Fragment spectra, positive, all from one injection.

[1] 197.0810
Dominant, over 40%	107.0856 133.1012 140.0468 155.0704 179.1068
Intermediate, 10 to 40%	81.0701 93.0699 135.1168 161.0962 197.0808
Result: Ion C10H13O4+, likely [M+H]+ of C10H12O4; structure open. (p = 0.96). RT 8.9 min.
Structure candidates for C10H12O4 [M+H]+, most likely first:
- 3',5'-Dimethoxy-4'-hydroxyacetophenone, COc1cc(C(C)=O)cc(OC)c1O, p=0.15
- 1-(3-hydroxy-4,5-dimethoxyphenyl)ethanone, COc1cc(C(C)=O)cc(O)c1OC, p=0.04
- none of these, p=0.81
Annotated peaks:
- 81.0701 C6H9+
- 93.0699 C7H9+
- 107.0856 C8H11+ (C2H2O4 lost)
- 140.0468 C7H8O3+•
- 155.0704 C8H11O3+ (C2H2O lost)
- 197.0808 C10H13O4+ (precursor)

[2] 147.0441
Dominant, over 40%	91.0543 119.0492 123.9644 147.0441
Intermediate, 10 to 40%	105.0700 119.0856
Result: Composition C9H7O2+; not identified further. (p = 1.00). RT 8.9 min.
Annotated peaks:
- 91.0543 C7H7+ (C2O2 lost)
- 119.0492 C8H7O+ (CO lost)
- 147.0441 C9H7O2+ (precursor)

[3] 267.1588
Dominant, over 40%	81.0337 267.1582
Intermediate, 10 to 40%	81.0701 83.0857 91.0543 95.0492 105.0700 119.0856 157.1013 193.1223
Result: Ion C15H23O4+, likely [M+H]+ of C15H22O4; structure open. (p = 0.74). RT 8.9 min.
Structure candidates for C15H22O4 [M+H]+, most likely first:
- O=C(CCCCCCCc1ccco1)OCC1CO1 (in silico), p=0.14
- none of these, p=0.86
Annotated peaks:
- 81.0337 C5H5O+
- 81.0701 C6H9+
- 83.0857 C6H11+
- 91.0543 C7H7+
- 95.0492 C6H7O+
- 105.0700 C8H9+
- 119.0856 C9H11+
- 157.1013 C12H13+
- 193.1223 C12H17O2+ (C3H6O2 lost)
- 267.1582 C15H23O4+ (precursor)

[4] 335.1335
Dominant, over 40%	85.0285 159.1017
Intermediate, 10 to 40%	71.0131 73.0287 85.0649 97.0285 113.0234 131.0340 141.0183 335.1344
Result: Composition C14H23O9+; not identified further. (p = 0.98). RT 9.0 min.
Annotated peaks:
- 71.0131 C3H3O2+
- 73.0287 C3H5O2+
- 85.0285 C4H5O2+
- 85.0649 C5H9O+
- 97.0285 C5H5O2+
- 113.0234 C5H5O3+
- 131.0340 C5H7O4+
- 141.0183 C6H5O4+
- 159.1017 C8H15O3+
- 335.1344 C14H23O9+ (precursor)

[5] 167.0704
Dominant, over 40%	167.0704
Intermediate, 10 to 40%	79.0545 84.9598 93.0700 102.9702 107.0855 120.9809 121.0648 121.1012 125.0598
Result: Composition C9H11O3+; not identified further. (p = 1.00). RT 9.0 min.
Annotated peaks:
- 79.0545 C6H7+ (C3H4O3 lost)
- 93.0700 C7H9+ (C2H2O3 lost)
- 121.0648 C8H9O+ (CH2O2 lost)
- 125.0598 C7H9O2+ (C2H2O lost)
- 167.0704 C9H11O3+ (precursor)

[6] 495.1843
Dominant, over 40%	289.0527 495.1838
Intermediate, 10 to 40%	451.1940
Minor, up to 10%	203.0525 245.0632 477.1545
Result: Ion C22H32NaO11+, likely [M+Na]+ of C22H32O11; structure open. (p = 0.97). RT 9.0 min.
Annotated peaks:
- 203.0525 C6H12NaO6+
- 245.0632 C8H14NaO7+
- 289.0527 C9H14NaO9+
- 451.1940 C21H32NaO9+ (CO2 lost)
- 495.1838 C22H32NaO11+ (precursor)

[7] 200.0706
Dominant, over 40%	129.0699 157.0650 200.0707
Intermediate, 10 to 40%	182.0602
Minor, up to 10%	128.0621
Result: Composition C12H10NO2+; not identified further. (p = 1.00). RT 9.0 min.
Annotated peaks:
- 129.0699 C10H9+ (C2HNO2 lost)
- 157.0650 C11H9O+ (HNCO lost)
- 182.0602 C12H8NO+ (H2O lost)
- 200.0707 C12H10NO2+ (precursor)

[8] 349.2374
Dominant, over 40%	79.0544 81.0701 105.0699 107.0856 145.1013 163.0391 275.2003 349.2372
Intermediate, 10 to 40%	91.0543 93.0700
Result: Composition C21H33O4+; not identified further. (p = 1.00). RT 9.0 min.
Annotated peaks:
- 79.0544 C6H7+
- 81.0701 C6H9+
- 91.0543 C7H7+
- 93.0700 C7H9+
- 105.0699 C8H9+
- 107.0856 C8H11+
- 145.1013 C11H13+
- 163.0391 C9H7O3+
- 275.2003 C18H27O2+ (C3H6O2 lost)
- 349.2372 C21H33O4+ (precursor)

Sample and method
Organism: Solanum lycopersicum
Instrument: Q Exactive
Method: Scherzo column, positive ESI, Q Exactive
Extract: methanol-water (1:1)
Material: Leaves
Title: Tomato Endophyte Positive Mode
